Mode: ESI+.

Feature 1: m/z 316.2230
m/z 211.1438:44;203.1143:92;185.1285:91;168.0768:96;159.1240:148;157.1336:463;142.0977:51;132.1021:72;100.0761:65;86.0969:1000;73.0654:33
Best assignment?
Ion C15H30N3O4+, likely [M+H]+ of C15H29N3O4; structure open. It comes off at 4.1 min.
Peak formulas, by exact mass: 86.0969 = C5H12N+; 100.0761 = C5H10NO+; 132.1021 = C6H14NO2+; 142.0977 = C6H12N3O+; 157.1336 = C8H17N2O+; 168.0768 = C7H10N3O2+; 185.1285 = C9H17N2O2+; 211.1438 = C11H19N2O2+
Chance of each structure for C15H29N3O4 [M+H]+: Leu-Ala-Leu, CC(C)CC(N)C(=O)NC(C)C(=O)NC(CC(C)C)C(=O)O 0.13; not listed 0.87

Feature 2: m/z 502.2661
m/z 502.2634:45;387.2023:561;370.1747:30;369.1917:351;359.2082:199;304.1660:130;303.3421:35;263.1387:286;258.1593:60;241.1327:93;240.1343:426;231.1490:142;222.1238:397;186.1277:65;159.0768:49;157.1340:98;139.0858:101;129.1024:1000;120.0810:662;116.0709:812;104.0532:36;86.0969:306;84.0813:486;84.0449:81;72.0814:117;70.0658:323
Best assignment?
Ion C25H36N5O6+, likely [M+H]+ of C25H35N5O6; structure open. It comes off at 4.2 min.
Peak formulas, by exact mass: 70.0658 = C4H8N+; 72.0814 = C4H10N+; 84.0449 = C4H6NO+; 84.0813 = C5H10N+; 86.0969 = C5H12N+; 116.0709 = C5H10NO2+; 120.0810 = C8H10N+; 129.1024 = C6H13N2O+; 139.0858 = C5H9N5+•; 157.1340 = C8H17N2O+; 159.0768 = C6H11N2O3+; 186.1277 = C13H16N+; 222.1238 = C11H16N3O2+; 231.1490 = C14H19N2O+; 240.1343 = C11H18N3O3+; 263.1387 = C12H17N5O2+•; 304.1660 = C16H22N3O3+; 359.2082 = C19H27N4O3+; 502.2634 = C25H36N5O6+ (precursor)
Chance of each structure for C25H35N5O6 [M+H]+: NCCCCC(NC(=O)C1CCC(=O)N1)C(=O)NC(Cc1ccccc1)C(=O)N1CCCC1C(=O)O (in silico) 0.20; not listed 0.80

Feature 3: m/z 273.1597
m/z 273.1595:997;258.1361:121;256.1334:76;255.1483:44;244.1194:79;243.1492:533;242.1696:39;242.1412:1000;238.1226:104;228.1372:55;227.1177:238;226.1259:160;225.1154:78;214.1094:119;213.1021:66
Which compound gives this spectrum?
Ion C16H21N2O2+, likely [M+H]+ of C16H20N2O2; structure open. It comes off at 4.3 min.
Peak formulas, by exact mass: 213.1021 = C13H13N2O+; 227.1177 = C14H15N2O+; 238.1226 = C16H16NO+; 242.1412 = C15H18N2O+•; 243.1492 = C15H19N2O+; 256.1334 = C16H18NO2+; 258.1361 = C15H18N2O2+•; 273.1595 = C16H21N2O2+ (precursor)

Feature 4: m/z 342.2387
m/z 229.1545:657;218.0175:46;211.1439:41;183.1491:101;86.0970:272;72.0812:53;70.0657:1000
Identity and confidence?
[M+H]+, C17H31N3O4, C1CCC(C(=O)NC(C(=O)O)C(C)CC)N1C(=O)C(N)C(C)CC, diprotin A [level 2] A positional isomer or stereoisomer could give the same spectrum. It comes off at 4.3 min.
Peak formulas, by exact mass: 70.0657 = C4H8N+; 86.0970 = C5H12N+; 183.1491 = C10H19N2O+; 211.1439 = C11H19N2O2+; 229.1545 = C11H21N2O3+

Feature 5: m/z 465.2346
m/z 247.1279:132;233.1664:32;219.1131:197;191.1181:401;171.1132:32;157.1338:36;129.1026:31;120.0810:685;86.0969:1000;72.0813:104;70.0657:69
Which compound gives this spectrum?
Ion formula C22H33N4O7+; adduct and structure open. It comes off at 4.3 min.
Peak formulas, by exact mass: 70.0657 = C4H8N+; 72.0813 = C4H10N+; 86.0969 = C5H12N+; 120.0810 = C8H10N+; 191.1181 = C11H15N2O+; 219.1131 = C12H15N2O2+

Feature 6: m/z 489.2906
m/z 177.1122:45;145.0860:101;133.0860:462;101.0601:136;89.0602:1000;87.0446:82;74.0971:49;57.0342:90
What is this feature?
Ion formula C21H45O12+; adduct and structure open. It comes off at 4.3 min.
Peak formulas, by exact mass: 57.0342 = C3H5O+; 87.0446 = C4H7O2+; 89.0602 = C4H9O2+; 101.0601 = C5H9O2+; 133.0860 = C6H13O3+; 145.0860 = C7H13O3+; 177.1122 = C8H17O4+

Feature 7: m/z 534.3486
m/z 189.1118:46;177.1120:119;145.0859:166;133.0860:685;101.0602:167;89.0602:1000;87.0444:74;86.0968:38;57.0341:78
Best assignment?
Ion C23H52NO12+, likely [M+NH4]+ of C23H48O12; structure open. It comes off at 4.3 min.
Peak formulas, by exact mass: 57.0341 = C3H5O+; 87.0444 = C4H7O2+; 89.0602 = C4H9O2+; 101.0602 = C5H9O2+; 133.0860 = C6H13O3+; 145.0859 = C7H13O3+; 177.1120 = C8H17O4+; 189.1118 = C9H17O4+
Chance of each structure for C23H48O12 [M+NH4]+: COCCOCCOCCOCCOCCOCCOCCOCCOCCOCCOCCO 0.17; CC(O)COCCOCCOCCOCCOCCOCCOCCOCCOCCOCCO 0.08; not listed 0.75

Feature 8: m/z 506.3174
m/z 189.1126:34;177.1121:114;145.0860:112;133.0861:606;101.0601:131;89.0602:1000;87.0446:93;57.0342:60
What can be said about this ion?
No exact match. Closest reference: undecaethylene glycol, OCCOCCOCCOCCOCCOCCOCCOCCOCCOCCOCCO ([M+NH4]+ 520.3328), shifted by -14.0157 (-CH2). (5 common, 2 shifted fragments) Formula C21H44O12, [M+NH4]+. Likely change: one CH2 fewer (demethylated form or lower homolog). The scaffold is a hypothesis. It comes off at 4.4 min.
Peak formulas, by exact mass: 87.0446 = C4H7O2+; 89.0602 = C4H9O2+; 133.0861 = C6H13O3+; 177.1121 = C8H17O4+

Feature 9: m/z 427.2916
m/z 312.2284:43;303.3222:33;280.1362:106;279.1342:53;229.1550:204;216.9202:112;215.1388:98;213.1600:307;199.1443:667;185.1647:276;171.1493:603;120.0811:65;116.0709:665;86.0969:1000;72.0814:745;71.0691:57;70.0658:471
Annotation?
Ion C21H39N4O5+, likely [M+H]+ of C21H38N4O5; structure open. It comes off at 4.4 min.
Peak formulas, by exact mass: 70.0658 = C4H8N+; 72.0814 = C4H10N+; 86.0969 = C5H12N+; 116.0709 = C5H10NO2+; 120.0811 = C8H10N+; 171.1493 = C9H19N2O+; 185.1647 = C10H21N2O+; 199.1443 = C10H19N2O2+; 213.1600 = C11H21N2O2+; 215.1388 = C10H19N2O3+; 229.1550 = C11H21N2O3+; 312.2284 = C16H30N3O3+
Chance of each structure for C21H38N4O5 [M+H]+: CC(C)CC(N)C(=O)NC(C(=O)NC(C(=O)N1CCCC1C(=O)O)C(C)C)C(C)C (in silico) 0.05; CCC(C)C(N)C(=O)NC(C(=O)NC(C(=O)N1CCCC1C(=O)O)C(C)C)C(C)C (in silico) 0.05; not listed 0.90

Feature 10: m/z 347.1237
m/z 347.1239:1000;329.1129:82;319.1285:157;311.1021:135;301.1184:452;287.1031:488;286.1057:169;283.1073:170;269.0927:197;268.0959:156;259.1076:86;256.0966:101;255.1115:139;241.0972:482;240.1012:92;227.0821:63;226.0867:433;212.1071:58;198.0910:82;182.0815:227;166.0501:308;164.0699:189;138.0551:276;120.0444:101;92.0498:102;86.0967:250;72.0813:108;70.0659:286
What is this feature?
Ion C17H19N2O6+, likely [M+H]+ of C17H18N2O6; structure open. It comes off at 4.4 min.
Peak formulas, by exact mass: 70.0659 = C4H8N+; 72.0813 = C4H10N+; 86.0967 = C5H12N+; 92.0498 = C6H6N+; 120.0444 = C7H6NO+; 138.0551 = C7H8NO2+; 166.0501 = C8H8NO3+; 182.0815 = C9H12NO3+; 198.0910 = C13H12NO+; 212.1071 = C14H14NO+; 226.0867 = C14H12NO2+; 227.0821 = C13H11N2O2+; 241.0972 = C14H13N2O2+; 256.0966 = C15H14NO3+; 259.1076 = C14H15N2O3+; 268.0959 = C13H16O6+•; 269.0927 = C15H13N2O3+; 287.1031 = C15H15N2O4+; 301.1184 = C16H17N2O4+; 347.1239 = C17H19N2O6+ (precursor)

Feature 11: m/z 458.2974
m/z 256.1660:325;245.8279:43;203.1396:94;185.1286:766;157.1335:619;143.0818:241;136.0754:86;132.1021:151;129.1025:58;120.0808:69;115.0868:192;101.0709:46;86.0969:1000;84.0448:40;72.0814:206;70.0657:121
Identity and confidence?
Ion C21H40N5O6+, likely [M+H]+ of C21H39N5O6; structure open. It comes off at 4.5 min.
Peak formulas, by exact mass: 70.0657 = C4H8N+; 72.0814 = C4H10N+; 84.0448 = C4H6NO+; 86.0969 = C5H12N+; 101.0709 = C4H9N2O+; 115.0868 = C5H11N2O+; 120.0808 = C8H10N+; 129.1025 = C6H13N2O+; 132.1021 = C6H14NO2+; 136.0754 = C8H10NO+; 143.0818 = C6H11N2O2+; 157.1335 = C8H17N2O+; 185.1286 = C9H17N2O2+; 203.1396 = C9H19N2O3+; 256.1660 = C12H22N3O3+

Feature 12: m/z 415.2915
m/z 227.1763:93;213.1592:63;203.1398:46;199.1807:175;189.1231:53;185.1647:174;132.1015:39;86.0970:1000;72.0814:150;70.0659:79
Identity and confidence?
Ion C20H39N4O5+, likely [M+H]+ of C20H38N4O5; structure open. It comes off at 4.5 min.
Peak formulas, by exact mass: 70.0659 = C4H8N+; 72.0814 = C4H10N+; 86.0970 = C5H12N+; 185.1647 = C10H21N2O+; 189.1231 = C8H17N2O3+; 199.1807 = C11H23N2O+; 203.1398 = C9H19N2O3+; 227.1763 = C12H23N2O2+

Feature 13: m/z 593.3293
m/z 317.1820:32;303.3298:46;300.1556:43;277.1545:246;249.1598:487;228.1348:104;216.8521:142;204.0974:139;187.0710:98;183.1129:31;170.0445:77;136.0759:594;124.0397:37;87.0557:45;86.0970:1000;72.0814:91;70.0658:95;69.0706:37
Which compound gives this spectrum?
Ion formula C28H45N6O8+; adduct and structure open. It comes off at 4.5 min.
Peak formulas, by exact mass: 70.0658 = C4H8N+; 72.0814 = C4H10N+; 86.0970 = C5H12N+; 87.0557 = C3H7N2O+; 136.0759 = C8H10NO+; 170.0445 = C7H8NO4+; 187.0710 = C7H11N2O4+; 228.1348 = C10H18N3O3+; 249.1598 = C14H21N2O2+; 300.1556 = C13H22N3O5+

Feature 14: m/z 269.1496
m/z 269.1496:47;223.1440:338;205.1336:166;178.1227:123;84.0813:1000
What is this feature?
Ion C13H21N2O4+, likely [M+H]+ of C13H20N2O4; structure open. It comes off at 4.5 min.
Peak formulas, by exact mass: 84.0813 = C5H10N+; 178.1227 = C11H16NO+; 205.1336 = C12H17N2O+; 223.1440 = C12H19N2O2+; 269.1496 = C13H21N2O4+ (precursor)
Chance of each structure for C13H20N2O4 [M+H]+: C#CC1CCOC1C(=O)NCCCCC(N)C(=O)O 0.10; not listed 0.90

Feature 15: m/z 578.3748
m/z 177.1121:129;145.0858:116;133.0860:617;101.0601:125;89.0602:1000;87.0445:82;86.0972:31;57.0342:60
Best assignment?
Ion C25H56NO13+, likely [M+NH4]+ of C25H52O13; structure open. It comes off at 4.6 min.
Peak formulas, by exact mass: 57.0342 = C3H5O+; 87.0445 = C4H7O2+; 89.0602 = C4H9O2+; 101.0601 = C5H9O2+; 133.0860 = C6H13O3+; 145.0858 = C7H13O3+; 177.1121 = C8H17O4+
Chance of each structure for C25H52O13 [M+NH4]+: COCCOCCOCCOCCOCCOCCOCCOCCOCCOCCOCCOCCO 0.19; CC(O)COCCOCCOCCOCCOCCOCCOCCOCCOCCOCCOCCO 0.11; not listed 0.70

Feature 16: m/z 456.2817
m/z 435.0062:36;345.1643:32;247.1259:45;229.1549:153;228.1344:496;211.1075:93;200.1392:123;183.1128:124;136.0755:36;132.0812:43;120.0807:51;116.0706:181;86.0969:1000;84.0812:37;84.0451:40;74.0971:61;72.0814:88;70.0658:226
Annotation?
Ion C21H38N5O6+, likely [M+H]+ of C21H37N5O6; structure open. It comes off at 4.6 min.
Peak formulas, by exact mass: 70.0658 = C4H8N+; 72.0814 = C4H10N+; 74.0971 = C4H12N+; 86.0969 = C5H12N+; 116.0706 = C5H10NO2+; 120.0807 = C8H10N+; 132.0812 = C9H10N+; 183.1128 = C9H15N2O2+; 200.1392 = C9H18N3O2+; 211.1075 = C10H15N2O3+; 228.1344 = C10H18N3O3+; 229.1549 = C11H21N2O3+

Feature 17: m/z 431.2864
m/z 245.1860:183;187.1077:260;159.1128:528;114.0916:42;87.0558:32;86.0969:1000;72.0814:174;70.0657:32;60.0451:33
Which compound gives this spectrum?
Ion C20H39N4O6+, likely [M+H]+ of C20H38N4O6; structure open. It comes off at 4.7 min.
Peak formulas, by exact mass: 72.0814 = C4H10N+; 86.0969 = C5H12N+; 114.0916 = C6H12NO+; 159.1128 = C7H15N2O2+; 187.1077 = C8H15N2O3+; 245.1860 = C12H25N2O3+

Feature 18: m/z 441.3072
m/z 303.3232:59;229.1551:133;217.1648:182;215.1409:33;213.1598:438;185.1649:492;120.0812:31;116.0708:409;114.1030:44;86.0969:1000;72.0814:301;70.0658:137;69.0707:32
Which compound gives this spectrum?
Ion C22H41N4O5+, likely [M+H]+ of C22H40N4O5; structure open. It comes off at 4.7 min.
Peak formulas, by exact mass: 70.0658 = C4H8N+; 72.0814 = C4H10N+; 86.0969 = C5H12N+; 114.1030 = C5H12N3+; 116.0708 = C5H10NO2+; 185.1649 = C10H21N2O+; 213.1598 = C11H21N2O2+; 229.1551 = C11H21N2O3+

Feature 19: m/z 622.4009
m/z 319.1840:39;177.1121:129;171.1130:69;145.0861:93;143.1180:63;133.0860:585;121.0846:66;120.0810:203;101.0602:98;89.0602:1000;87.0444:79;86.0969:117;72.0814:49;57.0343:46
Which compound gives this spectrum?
Ion formula C27H60NO14+; adduct and structure open. It comes off at 4.8 min.
Peak formulas, by exact mass: 57.0343 = C3H5O+; 87.0444 = C4H7O2+; 89.0602 = C4H9O2+; 101.0602 = C5H9O2+; 133.0860 = C6H13O3+; 145.0861 = C7H13O3+; 177.1121 = C8H17O4+

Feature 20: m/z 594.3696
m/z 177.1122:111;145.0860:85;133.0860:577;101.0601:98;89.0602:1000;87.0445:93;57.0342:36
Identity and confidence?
Ion C25H56NO14+, likely [M+NH4]+ of C25H52O14; structure open. Class: Glycerolipids. It comes off at 4.8 min.
Peak formulas, by exact mass: 87.0445 = C4H7O2+; 89.0602 = C4H9O2+; 101.0601 = C5H9O2+; 133.0860 = C6H13O3+; 145.0860 = C7H13O3+; 177.1122 = C8H17O4+
Chance of each structure for C25H52O14 [M+NH4]+: OCCOCCOCCOCCOCCOCCOCC(O)COCCOCCOCCOCCOCCO (in silico) 0.07; OCCOCCOCCOCCOCCOCCOCCOCCOCCOCCOCCOCC(O)CO (in silico) 0.05; COC(O)COCCOCCOCCOCCOCCOCCOCCOCCOCCOCCOCCO 0.04; OCCOCCOCCOCCOCCOCCOCCOCC(O)COCCOCCOCCOCCO (in silico) 0.03; not listed 0.81

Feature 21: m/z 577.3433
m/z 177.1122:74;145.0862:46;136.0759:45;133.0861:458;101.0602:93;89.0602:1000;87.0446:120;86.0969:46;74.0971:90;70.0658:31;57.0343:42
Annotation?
Ion formula C25H53O14+; adduct and structure open. Another ion of the same compound would help confirm this. It comes off at 4.9 min.
Peak formulas, by exact mass: 57.0343 = C3H5O+; 87.0446 = C4H7O2+; 89.0602 = C4H9O2+; 101.0602 = C5H9O2+; 133.0861 = C6H13O3+; 145.0862 = C7H13O3+; 177.1122 = C8H17O4+

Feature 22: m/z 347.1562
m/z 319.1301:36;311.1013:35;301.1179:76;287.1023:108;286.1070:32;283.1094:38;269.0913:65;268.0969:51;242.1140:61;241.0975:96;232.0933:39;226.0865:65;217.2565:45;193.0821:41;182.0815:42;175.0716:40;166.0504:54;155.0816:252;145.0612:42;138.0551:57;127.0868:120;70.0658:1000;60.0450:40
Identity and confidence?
Ion C13H23N4O7+, likely [M+H]+ of C13H22N4O7; structure open. It comes off at 4.9 min.
Peak formulas, by exact mass: 70.0658 = C4H8N+; 127.0868 = C6H11N2O+; 138.0551 = C7H8NO2+; 145.0612 = C5H9N2O3+; 155.0816 = C7H11N2O2+; 166.0504 = C8H8NO3+; 175.0716 = C6H11N2O4+; 182.0815 = C9H12NO3+; 193.0821 = C6H13N2O5+; 242.1140 = C10H16N3O4+
Chance of each structure for C13H22N4O7 [M+H]+: O=C(CNC(=O)C1CCCN1)NC(CO)C(=O)NC(CO)C(=O)O (in silico) 0.21; not listed 0.79

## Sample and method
Organism: Leptolyngbya boryana PCC 6306
Instrument: Q Exactive HF
Setting: shaking flask culture
Extract: solid phase extraction
Material: culture supernatant
Dataset: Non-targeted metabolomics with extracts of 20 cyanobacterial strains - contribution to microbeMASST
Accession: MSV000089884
